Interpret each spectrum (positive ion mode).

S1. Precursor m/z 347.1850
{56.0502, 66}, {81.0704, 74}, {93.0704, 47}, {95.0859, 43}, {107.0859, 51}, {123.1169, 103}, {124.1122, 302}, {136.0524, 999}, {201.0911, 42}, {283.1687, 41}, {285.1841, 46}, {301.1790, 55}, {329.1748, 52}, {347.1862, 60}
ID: Composition C20H27O5+; not identified further. Estimated probability 0.98. Observed at 539 s.
Assigned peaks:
  m/z 347.1862 C20H27O5+ (precursor)
  m/z 329.1748 C20H25O4+ (H2O lost)
  m/z 201.0911 C13H13O2+
  m/z 136.0524 C8H8O2+•
  m/z 123.1169 C9H15+
  m/z 107.0859 C8H11+
  m/z 95.0859 C7H11+
  m/z 93.0704 C7H9+
  m/z 81.0704 C6H9+

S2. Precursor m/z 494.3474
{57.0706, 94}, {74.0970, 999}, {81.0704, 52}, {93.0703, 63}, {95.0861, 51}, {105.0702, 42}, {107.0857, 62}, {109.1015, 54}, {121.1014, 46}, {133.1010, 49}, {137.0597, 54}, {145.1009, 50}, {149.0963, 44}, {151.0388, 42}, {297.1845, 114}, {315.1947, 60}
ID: Composition C28H48NO6+; not identified further. Estimated probability 0.98. Observed at 539 s.
Assigned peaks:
  m/z 151.0388 C8H7O3+
  m/z 137.0597 C8H9O2+
  m/z 109.1015 C8H13+
  m/z 107.0857 C8H11+
  m/z 105.0702 C8H9+
  m/z 95.0861 C7H11+
  m/z 93.0703 C7H9+
  m/z 81.0704 C6H9+
  m/z 57.0706 C4H9+

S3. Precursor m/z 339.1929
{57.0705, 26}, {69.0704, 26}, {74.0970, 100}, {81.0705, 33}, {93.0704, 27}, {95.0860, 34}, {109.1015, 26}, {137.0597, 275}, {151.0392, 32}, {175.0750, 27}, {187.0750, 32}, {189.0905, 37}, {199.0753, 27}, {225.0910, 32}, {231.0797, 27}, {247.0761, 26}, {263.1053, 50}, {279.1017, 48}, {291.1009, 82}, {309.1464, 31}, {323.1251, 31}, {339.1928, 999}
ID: Ion C20H28NaO3+, likely [M+Na]+ of C20H28O3; structure open. Estimated probability 0.93. Observed at 540 s.
Assigned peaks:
  m/z 339.1928 C20H28NaO3+ (precursor)
  m/z 309.1464 C18H22NaO3+ (C2H6 lost)
  m/z 199.0753 C13H11O2+
  m/z 189.0905 C12H13O2+
  m/z 187.0750 C12H11O2+
  m/z 175.0750 C11H11O2+
  m/z 151.0392 C8H7O3+
  m/z 137.0597 C8H9O2+
  m/z 109.1015 C8H13+
  m/z 95.0860 C7H11+
  m/z 93.0704 C7H9+
  m/z 81.0705 C6H9+
  m/z 69.0704 C5H9+
  m/z 57.0705 C4H9+
Candidates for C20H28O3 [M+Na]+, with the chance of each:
  CC(C)c1ccc2c(c1)C(O)CC1C(C)(C(=O)O)CCCC21C: 0.07
  Pisiferic acid, CC(C)c1cc2c(cc1O)C1(C(=O)O)CCCC(C)(C)C1CC2: 0.04
  other: 0.89

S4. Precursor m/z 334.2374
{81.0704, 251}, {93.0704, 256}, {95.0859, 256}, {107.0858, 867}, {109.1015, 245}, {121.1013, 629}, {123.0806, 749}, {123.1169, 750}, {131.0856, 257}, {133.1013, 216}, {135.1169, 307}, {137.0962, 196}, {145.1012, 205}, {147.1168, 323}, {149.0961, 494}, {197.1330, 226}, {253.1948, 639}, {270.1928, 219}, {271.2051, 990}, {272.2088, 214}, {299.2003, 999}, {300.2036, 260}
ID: Ion C20H32NO3+, likely [M+NH4]+ of C20H28O3; structure open. Estimated probability 0.98. Observed at 541 s.
Assigned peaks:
  m/z 299.2003 C20H27O2+ (H2O + NH3 lost)
  m/z 253.1948 C19H25+ (CH7NO3 lost)
  m/z 147.1168 C11H15+
  m/z 137.0962 C9H13O+
  m/z 135.1169 C10H15+
  m/z 123.1169 C9H15+
  m/z 109.1015 C8H13+
  m/z 107.0858 C8H11+
  m/z 95.0859 C7H11+
  m/z 93.0704 C7H9+
  m/z 81.0704 C6H9+

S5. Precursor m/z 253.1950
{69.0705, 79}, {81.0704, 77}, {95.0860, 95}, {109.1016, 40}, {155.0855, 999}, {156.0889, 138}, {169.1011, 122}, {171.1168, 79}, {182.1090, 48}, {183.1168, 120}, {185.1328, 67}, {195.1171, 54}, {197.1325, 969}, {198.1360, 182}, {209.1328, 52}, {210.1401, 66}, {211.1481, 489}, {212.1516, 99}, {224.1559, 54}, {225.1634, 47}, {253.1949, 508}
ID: Composition C19H25+; not identified further. Estimated probability 1.00. Observed at 545 s.
Assigned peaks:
  m/z 253.1949 C19H25+ (precursor)
  m/z 225.1634 C17H21+ (C2H4 lost)
  m/z 211.1481 C16H19+ (C3H6 lost)
  m/z 209.1328 C16H17+ (C3H8 lost)
  m/z 197.1325 C15H17+ (C4H8 lost)
  m/z 195.1171 C15H15+ (C4H10 lost)
  m/z 185.1328 C14H17+ (C5H8 lost)
  m/z 183.1168 C14H15+ (C5H10 lost)
  m/z 171.1168 C13H15+ (C6H10 lost)
  m/z 169.1011 C13H13+ (C6H12 lost)
  m/z 155.0855 C12H11+ (C7H14 lost)
  m/z 109.1016 C8H13+
  m/z 95.0860 C7H11+
  m/z 81.0704 C6H9+
  m/z 69.0705 C5H9+

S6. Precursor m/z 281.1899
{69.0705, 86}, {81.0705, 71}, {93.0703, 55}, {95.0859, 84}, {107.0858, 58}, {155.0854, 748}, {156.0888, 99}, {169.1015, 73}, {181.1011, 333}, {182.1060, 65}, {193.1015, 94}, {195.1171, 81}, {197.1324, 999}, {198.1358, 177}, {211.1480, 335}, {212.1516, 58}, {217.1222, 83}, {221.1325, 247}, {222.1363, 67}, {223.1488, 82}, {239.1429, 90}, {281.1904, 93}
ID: Composition C20H25O+; not identified further. Class: Prenol lipids. Estimated probability 1.00. Observed at 545 s.
Assigned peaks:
  m/z 281.1904 C20H25O+ (precursor)
  m/z 239.1429 C17H19O+ (C3H6 lost)
  m/z 223.1488 C17H19+ (C3H6O lost)
  m/z 221.1325 C17H17+ (C3H8O lost)
  m/z 211.1480 C16H19+ (C4H6O lost)
  m/z 197.1324 C15H17+ (C5H8O lost)
  m/z 195.1171 C15H15+ (C5H10O lost)
  m/z 193.1015 C15H13+ (C5H12O lost)
  m/z 181.1011 C14H13+
  m/z 169.1015 C13H13+
  m/z 155.0854 C12H11+
  m/z 107.0858 C8H11+
  m/z 95.0859 C7H11+
  m/z 93.0703 C7H9+
  m/z 81.0705 C6H9+
  m/z 69.0705 C5H9+

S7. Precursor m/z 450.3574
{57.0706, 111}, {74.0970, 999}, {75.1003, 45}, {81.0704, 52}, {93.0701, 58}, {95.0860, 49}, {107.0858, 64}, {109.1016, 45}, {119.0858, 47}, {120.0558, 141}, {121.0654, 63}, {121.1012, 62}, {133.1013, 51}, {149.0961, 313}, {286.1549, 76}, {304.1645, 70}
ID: Composition C27H48NO4+; not identified further. Estimated probability 0.94. Observed at 547 s.
Assigned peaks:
  m/z 121.0654 C8H9O+
  m/z 119.0858 C9H11+
  m/z 109.1016 C8H13+
  m/z 107.0858 C8H11+
  m/z 95.0860 C7H11+
  m/z 93.0701 C7H9+
  m/z 81.0704 C6H9+
  m/z 57.0706 C4H9+

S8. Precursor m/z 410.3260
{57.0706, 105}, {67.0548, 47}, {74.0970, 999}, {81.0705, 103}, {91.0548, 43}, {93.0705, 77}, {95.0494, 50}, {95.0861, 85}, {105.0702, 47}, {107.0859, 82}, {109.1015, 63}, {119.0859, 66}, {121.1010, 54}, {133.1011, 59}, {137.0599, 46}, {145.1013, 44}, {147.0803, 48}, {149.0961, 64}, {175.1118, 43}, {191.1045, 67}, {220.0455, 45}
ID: Composition C24H44NO4+; not identified further. Estimated probability 0.97. Observed at 547 s.
Assigned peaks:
  m/z 175.1118 C12H15O+
  m/z 137.0599 C8H9O2+
  m/z 119.0859 C9H11+
  m/z 109.1015 C8H13+
  m/z 107.0859 C8H11+
  m/z 105.0702 C8H9+
  m/z 95.0861 C7H11+
  m/z 95.0494 C6H7O+
  m/z 93.0705 C7H9+
  m/z 91.0548 C7H7+
  m/z 81.0705 C6H9+
  m/z 67.0548 C5H7+
  m/z 57.0706 C4H9+

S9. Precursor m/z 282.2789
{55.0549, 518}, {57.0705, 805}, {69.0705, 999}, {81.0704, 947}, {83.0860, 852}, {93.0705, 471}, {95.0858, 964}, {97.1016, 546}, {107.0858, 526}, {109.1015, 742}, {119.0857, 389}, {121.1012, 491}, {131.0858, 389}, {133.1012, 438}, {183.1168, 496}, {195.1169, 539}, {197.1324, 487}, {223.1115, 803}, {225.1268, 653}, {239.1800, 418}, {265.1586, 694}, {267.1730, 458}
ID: Composition C18H36NO+; not identified further. Estimated probability 0.97. Observed at 547 s.
Assigned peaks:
  m/z 119.0857 C9H11+
  m/z 109.1015 C8H13+
  m/z 107.0858 C8H11+
  m/z 97.1016 C7H13+
  m/z 95.0858 C7H11+
  m/z 93.0705 C7H9+
  m/z 83.0860 C6H11+
  m/z 81.0704 C6H9+
  m/z 69.0705 C5H9+
  m/z 57.0705 C4H9+
  m/z 55.0549 C4H7+

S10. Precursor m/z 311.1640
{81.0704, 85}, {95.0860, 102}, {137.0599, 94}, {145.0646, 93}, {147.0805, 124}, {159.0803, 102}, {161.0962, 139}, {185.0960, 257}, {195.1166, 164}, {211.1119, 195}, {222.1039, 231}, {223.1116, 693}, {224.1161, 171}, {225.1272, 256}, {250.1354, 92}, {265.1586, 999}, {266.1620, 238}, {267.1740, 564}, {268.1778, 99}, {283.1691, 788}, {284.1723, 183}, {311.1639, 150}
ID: Composition C20H23O3+; not identified further. Estimated probability 0.97. Observed at 548 s.
Assigned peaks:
  m/z 311.1639 C20H23O3+ (precursor)
  m/z 283.1691 C19H23O2+ (CO lost)
  m/z 267.1740 C19H23O+ (CO2 lost)
  m/z 265.1586 C19H21O+ (CH2O2 lost)
  m/z 225.1272 C16H17O+ (C4H6O2 lost)
  m/z 223.1116 C16H15O+ (C4H8O2 lost)
  m/z 222.1039 C16H14O+•
  m/z 211.1119 C15H15O+
  m/z 195.1166 C15H15+
  m/z 185.0960 C13H13O+
  m/z 161.0962 C11H13O+
  m/z 159.0803 C11H11O+
  m/z 145.0646 C10H9O+
  m/z 137.0599 C8H9O2+
  m/z 95.0860 C7H11+
  m/z 81.0704 C6H9+

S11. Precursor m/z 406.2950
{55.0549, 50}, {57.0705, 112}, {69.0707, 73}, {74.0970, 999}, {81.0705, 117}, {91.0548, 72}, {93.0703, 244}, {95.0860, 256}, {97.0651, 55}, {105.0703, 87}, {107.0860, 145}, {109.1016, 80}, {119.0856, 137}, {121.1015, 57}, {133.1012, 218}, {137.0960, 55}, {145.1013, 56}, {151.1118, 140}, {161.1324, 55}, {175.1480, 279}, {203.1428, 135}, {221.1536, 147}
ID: Composition C24H40NO4+; not identified further. Estimated probability 0.91. Observed at 549 s.
Assigned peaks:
  m/z 221.1536 C14H21O2+
  m/z 203.1428 C14H19O+
  m/z 175.1480 C13H19+
  m/z 161.1324 C12H17+
  m/z 151.1118 C10H15O+
  m/z 137.0960 C9H13O+
  m/z 119.0856 C9H11+
  m/z 109.1016 C8H13+
  m/z 107.0860 C8H11+
  m/z 105.0703 C8H9+
  m/z 97.0651 C6H9O+
  m/z 95.0860 C7H11+
  m/z 93.0703 C7H9+
  m/z 91.0548 C7H7+
  m/z 81.0705 C6H9+
  m/z 69.0707 C5H9+
  m/z 57.0705 C4H9+
  m/z 55.0549 C4H7+

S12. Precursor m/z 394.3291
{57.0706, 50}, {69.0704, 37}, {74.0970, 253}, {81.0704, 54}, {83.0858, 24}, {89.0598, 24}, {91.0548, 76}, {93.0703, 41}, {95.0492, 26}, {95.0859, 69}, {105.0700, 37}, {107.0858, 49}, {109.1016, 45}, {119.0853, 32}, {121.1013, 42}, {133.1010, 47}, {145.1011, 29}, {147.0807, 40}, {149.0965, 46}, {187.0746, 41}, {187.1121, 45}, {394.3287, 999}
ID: Composition C22H45NNaO3+; not identified further. Another ion of the same compound would help confirm this. Estimated probability 0.96. Observed at 552 s.
Assigned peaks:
  m/z 394.3287 C22H45NNaO3+ (precursor)
  m/z 119.0853 C9H11+
  m/z 109.1016 C8H13+
  m/z 107.0858 C8H11+
  m/z 105.0700 C8H9+
  m/z 95.0859 C7H11+
  m/z 95.0492 C6H7O+
  m/z 93.0703 C7H9+
  m/z 91.0548 C7H7+
  m/z 83.0858 C6H11+
  m/z 81.0704 C6H9+
  m/z 74.0970 C4H12N+
  m/z 69.0704 C5H9+
  m/z 57.0706 C4H9+

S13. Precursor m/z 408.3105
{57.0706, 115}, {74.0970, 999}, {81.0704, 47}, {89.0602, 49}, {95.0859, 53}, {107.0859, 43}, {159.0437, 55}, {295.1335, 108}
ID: Composition C24H42NO4+; not identified further. Estimated probability 1.00. Observed at 554 s.
Assigned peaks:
  m/z 159.0437 C10H7O2+
  m/z 107.0859 C8H11+
  m/z 95.0859 C7H11+
  m/z 81.0704 C6H9+
  m/z 57.0706 C4H9+

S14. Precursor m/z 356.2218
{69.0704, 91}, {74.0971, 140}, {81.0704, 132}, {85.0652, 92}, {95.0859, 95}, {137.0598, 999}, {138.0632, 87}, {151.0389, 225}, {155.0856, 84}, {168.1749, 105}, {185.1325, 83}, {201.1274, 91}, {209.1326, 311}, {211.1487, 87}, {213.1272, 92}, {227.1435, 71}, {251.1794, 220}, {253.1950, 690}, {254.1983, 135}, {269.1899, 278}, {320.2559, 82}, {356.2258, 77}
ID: Ion formula probably C22H30NO3+. Another ion of the same compound would help confirm this. Estimated probability 0.77. Observed at 555 s.
Assigned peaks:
  m/z 356.2258 C22H30NO3+ (precursor)
  m/z 269.1899 C19H25O+ (C3H5NO2 lost)
  m/z 253.1950 C19H25+
  m/z 251.1794 C19H23+
  m/z 227.1435 C16H19O+
  m/z 213.1272 C15H17O+
  m/z 211.1487 C16H19+
  m/z 209.1326 C16H17+
  m/z 201.1274 C14H17O+
  m/z 185.1325 C14H17+
  m/z 168.1749 C11H22N+
  m/z 155.0856 C12H11+
  m/z 151.0389 C8H7O3+
  m/z 137.0598 C8H9O2+
  m/z 95.0859 C7H11+
  m/z 85.0652 C5H9O+
  m/z 81.0704 C6H9+
  m/z 74.0971 C4H12N+
  m/z 69.0704 C5H9+

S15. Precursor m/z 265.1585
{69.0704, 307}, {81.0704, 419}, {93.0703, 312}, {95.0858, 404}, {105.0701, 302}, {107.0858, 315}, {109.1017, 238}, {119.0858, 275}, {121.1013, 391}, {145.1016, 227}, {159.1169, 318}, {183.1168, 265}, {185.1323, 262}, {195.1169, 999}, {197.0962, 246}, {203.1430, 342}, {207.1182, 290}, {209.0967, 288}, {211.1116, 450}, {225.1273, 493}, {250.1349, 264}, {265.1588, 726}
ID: Composition C19H21O+; not identified further. Estimated probability 0.95. Observed at 557 s.
Assigned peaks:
  m/z 265.1588 C19H21O+ (precursor)
  m/z 250.1349 C18H18O+•
  m/z 225.1273 C16H17O+ (C3H4 lost)
  m/z 211.1116 C15H15O+ (C4H6 lost)
  m/z 209.0967 C15H13O+ (C4H8 lost)
  m/z 207.1182 C16H15+ (C3H6O lost)
  m/z 197.0962 C14H13O+ (C5H8 lost)
  m/z 195.1169 C15H15+ (C4H6O lost)
  m/z 185.1323 C14H17+ (C5H4O lost)
  m/z 183.1168 C14H15+ (C5H6O lost)
  m/z 119.0858 C9H11+
  m/z 109.1017 C8H13+
  m/z 107.0858 C8H11+
  m/z 105.0701 C8H9+
  m/z 95.0858 C7H11+
  m/z 93.0703 C7H9+
  m/z 81.0704 C6H9+
  m/z 69.0704 C5H9+

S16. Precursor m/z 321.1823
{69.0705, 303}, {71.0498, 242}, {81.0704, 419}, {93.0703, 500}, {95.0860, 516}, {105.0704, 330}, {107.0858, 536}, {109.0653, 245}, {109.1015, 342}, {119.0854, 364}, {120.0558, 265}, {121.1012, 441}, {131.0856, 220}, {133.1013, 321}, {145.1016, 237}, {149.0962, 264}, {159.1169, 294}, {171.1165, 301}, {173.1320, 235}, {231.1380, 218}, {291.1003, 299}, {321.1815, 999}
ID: Composition C20H26NaO2+; not identified further. Another ion of the same compound would help confirm this. Estimated probability 0.97. Observed at 558 s.
Assigned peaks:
  m/z 321.1815 C20H26NaO2+ (precursor)
  m/z 231.1380 C15H19O2+ (C5H7Na lost)
  m/z 173.1320 C13H17+
  m/z 171.1165 C13H15+
  m/z 119.0854 C9H11+
  m/z 109.1015 C8H13+
  m/z 109.0653 C7H9O+
  m/z 107.0858 C8H11+
  m/z 105.0704 C8H9+
  m/z 95.0860 C7H11+
  m/z 93.0703 C7H9+
  m/z 81.0704 C6H9+
  m/z 71.0498 C4H7O+
  m/z 69.0705 C5H9+

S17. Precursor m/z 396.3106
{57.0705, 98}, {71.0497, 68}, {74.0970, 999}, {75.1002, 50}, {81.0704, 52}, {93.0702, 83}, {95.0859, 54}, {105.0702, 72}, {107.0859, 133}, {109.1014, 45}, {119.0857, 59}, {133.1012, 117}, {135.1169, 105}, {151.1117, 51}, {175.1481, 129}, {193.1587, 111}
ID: Composition C23H42NO4+; not identified further. Estimated probability 0.98. Observed at 558 s.
Assigned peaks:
  m/z 193.1587 C13H21O+
  m/z 175.1481 C13H19+
  m/z 151.1117 C10H15O+
  m/z 135.1169 C10H15+
  m/z 119.0857 C9H11+
  m/z 109.1014 C8H13+
  m/z 107.0859 C8H11+
  m/z 105.0702 C8H9+
  m/z 95.0859 C7H11+
  m/z 93.0702 C7H9+
  m/z 81.0704 C6H9+
  m/z 71.0497 C4H7O+
  m/z 57.0705 C4H9+

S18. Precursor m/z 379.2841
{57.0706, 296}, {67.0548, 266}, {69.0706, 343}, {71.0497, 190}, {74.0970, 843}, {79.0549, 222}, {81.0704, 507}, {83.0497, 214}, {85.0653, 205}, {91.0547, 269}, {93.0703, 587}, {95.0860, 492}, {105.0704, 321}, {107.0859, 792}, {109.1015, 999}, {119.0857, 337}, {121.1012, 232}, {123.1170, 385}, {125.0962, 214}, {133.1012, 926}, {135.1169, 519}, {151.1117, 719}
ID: Composition C23H39O4+; not identified further. Estimated probability 0.96. Observed at 559 s.
Assigned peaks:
  m/z 151.1117 C10H15O+
  m/z 135.1169 C10H15+
  m/z 125.0962 C8H13O+
  m/z 123.1170 C9H15+
  m/z 119.0857 C9H11+
  m/z 109.1015 C8H13+
  m/z 107.0859 C8H11+
  m/z 105.0704 C8H9+
  m/z 95.0860 C7H11+
  m/z 93.0703 C7H9+
  m/z 91.0547 C7H7+
  m/z 85.0653 C5H9O+
  m/z 83.0497 C5H7O+
  m/z 81.0704 C6H9+
  m/z 79.0549 C6H7+
  m/z 71.0497 C4H7O+
  m/z 69.0706 C5H9+
  m/z 67.0548 C5H7+
  m/z 57.0706 C4H9+

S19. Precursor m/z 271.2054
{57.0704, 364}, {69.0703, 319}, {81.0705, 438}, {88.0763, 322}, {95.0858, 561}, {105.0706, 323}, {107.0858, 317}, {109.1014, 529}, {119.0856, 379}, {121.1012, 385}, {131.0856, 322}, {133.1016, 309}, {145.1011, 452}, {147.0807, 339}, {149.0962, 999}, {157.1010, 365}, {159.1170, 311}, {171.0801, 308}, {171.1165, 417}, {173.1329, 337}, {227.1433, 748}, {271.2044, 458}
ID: Composition C19H27O+; not identified further. May be an in-source fragment. Estimated probability 1.00. Observed at 561 s.
Assigned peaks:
  m/z 271.2044 C19H27O+ (precursor)
  m/z 227.1433 C16H19O+ (C3H8 lost)
  m/z 173.1329 C13H17+ (C6H10O lost)
  m/z 171.1165 C13H15+
  m/z 171.0801 C12H11O+
  m/z 157.1010 C12H13+
  m/z 119.0856 C9H11+
  m/z 109.1014 C8H13+
  m/z 107.0858 C8H11+
  m/z 105.0706 C8H9+
  m/z 95.0858 C7H11+
  m/z 81.0705 C6H9+
  m/z 69.0703 C5H9+
  m/z 57.0704 C4H9+

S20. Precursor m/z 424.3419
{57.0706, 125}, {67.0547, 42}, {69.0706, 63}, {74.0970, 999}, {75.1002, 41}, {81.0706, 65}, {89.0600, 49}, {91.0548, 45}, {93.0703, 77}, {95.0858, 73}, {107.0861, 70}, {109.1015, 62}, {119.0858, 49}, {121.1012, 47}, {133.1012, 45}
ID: Composition C25H46NO4+; not identified further. Estimated probability 0.99. Observed at 564 s.
Assigned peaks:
  m/z 119.0858 C9H11+
  m/z 109.1015 C8H13+
  m/z 107.0861 C8H11+
  m/z 95.0858 C7H11+
  m/z 93.0703 C7H9+
  m/z 91.0548 C7H7+
  m/z 81.0706 C6H9+
  m/z 69.0706 C5H9+
  m/z 67.0547 C5H7+
  m/z 57.0706 C4H9+

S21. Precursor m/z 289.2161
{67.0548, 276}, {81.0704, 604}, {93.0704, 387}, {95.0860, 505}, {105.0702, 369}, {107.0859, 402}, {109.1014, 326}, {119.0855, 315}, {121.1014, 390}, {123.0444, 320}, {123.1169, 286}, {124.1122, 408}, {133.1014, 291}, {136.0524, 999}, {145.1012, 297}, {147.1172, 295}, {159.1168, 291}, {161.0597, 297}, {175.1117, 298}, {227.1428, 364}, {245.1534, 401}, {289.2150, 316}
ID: Composition C19H29O2+; not identified further. Estimated probability 0.99. Observed at 565 s.
Assigned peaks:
  m/z 289.2150 C19H29O2+ (precursor)
  m/z 245.1534 C16H21O2+ (C3H8 lost)
  m/z 227.1428 C16H19O+ (C3H10O lost)
  m/z 175.1117 C12H15O+
  m/z 161.0597 C10H9O2+
  m/z 147.1172 C11H15+
  m/z 136.0524 C8H8O2+•
  m/z 123.1169 C9H15+
  m/z 123.0444 C7H7O2+
  m/z 119.0855 C9H11+
  m/z 109.1014 C8H13+
  m/z 107.0859 C8H11+
  m/z 105.0702 C8H9+
  m/z 95.0860 C7H11+
  m/z 93.0704 C7H9+
  m/z 81.0704 C6H9+
  m/z 67.0548 C5H7+

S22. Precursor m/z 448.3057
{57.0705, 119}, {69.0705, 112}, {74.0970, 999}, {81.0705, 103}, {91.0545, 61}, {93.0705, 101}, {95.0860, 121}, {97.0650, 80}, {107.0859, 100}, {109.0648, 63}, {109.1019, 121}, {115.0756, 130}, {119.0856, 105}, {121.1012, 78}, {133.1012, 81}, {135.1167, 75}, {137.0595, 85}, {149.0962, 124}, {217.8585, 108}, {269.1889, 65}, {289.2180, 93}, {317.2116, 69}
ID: Composition C26H42NO5+; not identified further. Estimated probability 0.94. Observed at 565 s.
Assigned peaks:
  m/z 317.2116 C20H29O3+
  m/z 137.0595 C8H9O2+
  m/z 135.1167 C10H15+
  m/z 119.0856 C9H11+
  m/z 115.0756 C6H11O2+
  m/z 109.1019 C8H13+
  m/z 109.0648 C7H9O+
  m/z 107.0859 C8H11+
  m/z 97.0650 C6H9O+
  m/z 95.0860 C7H11+
  m/z 93.0705 C7H9+
  m/z 91.0545 C7H7+
  m/z 81.0705 C6H9+
  m/z 74.0970 C4H12N+
  m/z 69.0705 C5H9+
  m/z 57.0705 C4H9+

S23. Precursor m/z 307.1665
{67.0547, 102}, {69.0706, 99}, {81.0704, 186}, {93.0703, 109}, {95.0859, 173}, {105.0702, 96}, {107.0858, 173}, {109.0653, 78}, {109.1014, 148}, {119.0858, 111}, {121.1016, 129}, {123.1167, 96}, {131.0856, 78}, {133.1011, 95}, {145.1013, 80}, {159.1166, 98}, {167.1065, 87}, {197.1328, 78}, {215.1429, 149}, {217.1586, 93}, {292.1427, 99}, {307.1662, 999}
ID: Composition C19H24NaO2+; not identified further. Another ion of the same compound would help confirm this. Estimated probability 0.97. Observed at 567 s.
Assigned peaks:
  m/z 307.1662 C19H24NaO2+ (precursor)
  m/z 217.1586 C15H21O+ (C4H3NaO lost)
  m/z 215.1429 C15H19O+ (C4H5NaO lost)
  m/z 197.1328 C15H17+
  m/z 167.1065 C10H15O2+
  m/z 123.1167 C9H15+
  m/z 119.0858 C9H11+
  m/z 109.1014 C8H13+
  m/z 109.0653 C7H9O+
  m/z 107.0858 C8H11+
  m/z 105.0702 C8H9+
  m/z 95.0859 C7H11+
  m/z 93.0703 C7H9+
  m/z 81.0704 C6H9+
  m/z 69.0706 C5H9+
  m/z 67.0547 C5H7+

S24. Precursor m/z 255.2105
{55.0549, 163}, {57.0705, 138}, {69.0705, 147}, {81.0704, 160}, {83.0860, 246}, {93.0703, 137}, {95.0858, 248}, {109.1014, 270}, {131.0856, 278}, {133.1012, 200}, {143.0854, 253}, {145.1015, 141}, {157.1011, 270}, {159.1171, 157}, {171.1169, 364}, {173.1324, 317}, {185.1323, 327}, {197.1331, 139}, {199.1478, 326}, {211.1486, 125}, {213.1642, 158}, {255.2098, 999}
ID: Composition C19H27+; not identified further. Estimated probability 0.99. Observed at 568 s.
Assigned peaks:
  m/z 255.2098 C19H27+ (precursor)
  m/z 213.1642 C16H21+ (C3H6 lost)
  m/z 211.1486 C16H19+ (C3H8 lost)
  m/z 199.1478 C15H19+ (C4H8 lost)
  m/z 197.1331 C15H17+ (C4H10 lost)
  m/z 185.1323 C14H17+ (C5H10 lost)
  m/z 173.1324 C13H17+ (C6H10 lost)
  m/z 171.1169 C13H15+ (C6H12 lost)
  m/z 157.1011 C12H13+ (C7H14 lost)
  m/z 143.0854 C11H11+
  m/z 109.1014 C8H13+
  m/z 95.0858 C7H11+
  m/z 93.0703 C7H9+
  m/z 83.0860 C6H11+
  m/z 81.0704 C6H9+
  m/z 69.0705 C5H9+
  m/z 57.0705 C4H9+
  m/z 55.0549 C4H7+

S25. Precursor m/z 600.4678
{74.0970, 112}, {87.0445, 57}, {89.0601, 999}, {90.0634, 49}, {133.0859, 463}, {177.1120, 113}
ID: [M+NH4]+ of C30H62O10: Polidocanol, CCCCCCCCCCCCOCCOCCOCCOCCOCCOCCOCCOCCOCCO, or an isomer much like it. Class: Organooxygen compounds. Estimated probability 0.98. Observed at 568 s.
Assigned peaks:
  m/z 177.1120 C8H17O4+
  m/z 89.0601 C4H9O2+
  m/z 87.0445 C4H7O2+
Candidates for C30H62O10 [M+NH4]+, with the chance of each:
  Polidocanol, CCCCCCCCCCCCOCCOCCOCCOCCOCCOCCOCCOCCOCCO: 0.44
  other: 0.56

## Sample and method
Source given for the study: environmental samples
Instrument: Q Exactive HF
Preparation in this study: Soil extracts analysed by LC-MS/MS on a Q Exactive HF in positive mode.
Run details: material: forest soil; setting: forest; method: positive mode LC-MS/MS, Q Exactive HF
Dataset: Tuebingen Forest Soil Meta-Metabolome
Tags: Soil, Meta-Metabolome
